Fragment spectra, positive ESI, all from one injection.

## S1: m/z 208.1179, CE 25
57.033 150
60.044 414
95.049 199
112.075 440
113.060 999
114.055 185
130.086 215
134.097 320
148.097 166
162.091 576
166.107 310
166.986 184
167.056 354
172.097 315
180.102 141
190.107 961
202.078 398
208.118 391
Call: Ion formula C8H18NO5+; adduct and structure open. Estimated probability 0.97. tR 2.2 min.
Ranked candidates for C8H17NO5 [M+H]+: 0.07 Miglitol, OCCN1CC(O)C(O)C(O)C1CO; 0.06 N-[(2S,3R,4S,5R)-3,4,5,6-tetrahydroxyhexan-2-yl]acetamide, CC(=O)NC(C)C(O)C(O)C(O)CO; 0.87 other
Peak formulas, by exact mass: 208.118 C8H18NO5+ precursor; 190.107 C8H16NO4+ loss of H2O; 172.097 C8H14NO3+ loss of 2 H2O; 166.107 C6H16NO4+ loss of C2H2O; 148.097 C6H14NO3+ loss of C2H4O2; 130.086 C6H12NO2+ loss of C2H6O3; 114.055 C5H8NO2+ loss of C3H10O3; 113.060 C6H9O2+ loss of C2H9NO3; 112.075 C6H10NO+ loss of C2H8O4; 95.049 C6H7O+ loss of C2H11NO4; 60.044 C2H6NO+ loss of C6H12O4; 57.033 C3H5O+ loss of C5H13NO4

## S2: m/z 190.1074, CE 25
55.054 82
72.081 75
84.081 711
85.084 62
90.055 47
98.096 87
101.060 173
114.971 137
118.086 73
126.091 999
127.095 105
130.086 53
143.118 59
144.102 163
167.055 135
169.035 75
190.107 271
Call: Ion formula C8H16NO4+; adduct and structure open. Class: Carboxylic acids and derivatives. Estimated probability 0.99. tR 2.2 min.
Peak formulas, by exact mass: 190.107 C8H16NO4+ precursor; 144.102 C7H14NO2+ loss of CH2O2; 130.086 C6H12NO2+ loss of C2H4O2; 126.091 C7H12NO+ loss of CH2O2 + H2O; 118.086 C5H12NO2+ loss of C3H4O2; 101.060 C5H9O2+ loss of C3H7NO2; 98.096 C6H12N+ loss of C2H4O4; 90.055 C3H8NO2+ loss of C5H8O2; 84.081 C5H10N+ loss of C3H6O4; 72.081 C4H10N+ loss of C4H6O4; 55.054 C4H7+ loss of C4H9NO4

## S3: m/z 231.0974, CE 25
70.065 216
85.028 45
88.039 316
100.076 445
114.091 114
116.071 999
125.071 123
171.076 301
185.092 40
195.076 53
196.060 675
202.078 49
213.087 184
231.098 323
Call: Likely formula C9H14N2O5 ([M+H]+, ion C9H15N2O5+). Class: Carboxylic acids and derivatives. Estimated probability 0.99. tR 2.1 min.
Ranked candidates for C9H14N2O5 [M+H]+: 0.52 Aspartyl-proline, NC(CC(=O)O)C(=O)N1CCCC1C(=O)O; 0.48 other
Peak formulas, by exact mass: 231.098 C9H15N2O5+ precursor; 213.087 C9H13N2O4+ loss of H2O; 196.060 C9H10NO4+ loss of H2O + NH3; 195.076 C9H11N2O3+ loss of 2 H2O; 185.092 C8H13N2O3+ loss of CH2O2; 171.076 C7H11N2O3+ loss of C2H4O2; 125.071 C6H9N2O+ loss of C3H6O4; 116.071 C5H10NO2+ loss of C4H5NO3; 114.091 C6H12NO+ loss of C3H3NO4; 100.076 C5H10NO+ loss of C4H5NO4; 88.039 C3H6NO2+ loss of C6H9NO3; 85.028 C4H5O2+ loss of C5H10N2O3; 70.065 C4H8N+ loss of C5H7NO5

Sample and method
Source: Homo sapiens
MS platform: Thermo Fisher Scientific Orbitrap Fusion
Extract: methanol
Clinical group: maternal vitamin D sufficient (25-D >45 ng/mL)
Material: infant stool
Sample metadata: chromatography: Reversed phase; Phenomenex Luna C18 (100 mm x 1 mm, 3-micron, 100 angstrom Pore); vitamin d status: High; sample source: Infant Stool MS Ionization
Project: Maternal Vitamin D Status Influences Neuroactive Metabolites in Breast Milk and Shapes the Infant Gut Metabolome
Accession: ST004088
